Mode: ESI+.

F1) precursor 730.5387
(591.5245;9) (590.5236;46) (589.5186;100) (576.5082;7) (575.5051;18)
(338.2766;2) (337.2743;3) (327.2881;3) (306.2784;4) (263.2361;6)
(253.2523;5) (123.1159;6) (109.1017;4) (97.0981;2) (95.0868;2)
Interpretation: [M+H]+ of PE 35:2, C40H76NO8P (rule-based lipid annotation). Sum composition; the individual chains are not resolved. RT = 10.3 min.
Peak formulas, by exact mass: 123.1159 C9H15+; 253.2523 C17H33O+; 263.2361 C18H31O+; 589.5186 C38H69O4+

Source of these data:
Source given for the study: food metagenome
Mass spectrometer: maXis
Preparation in this study: Food samples extracted and analysed by untargeted LC-MS/MS on a Bruker maXis qTOF; injection volume and dilution vary between runs.
Material: Chard_raw
Data set: Qemistree Food data set with inputs
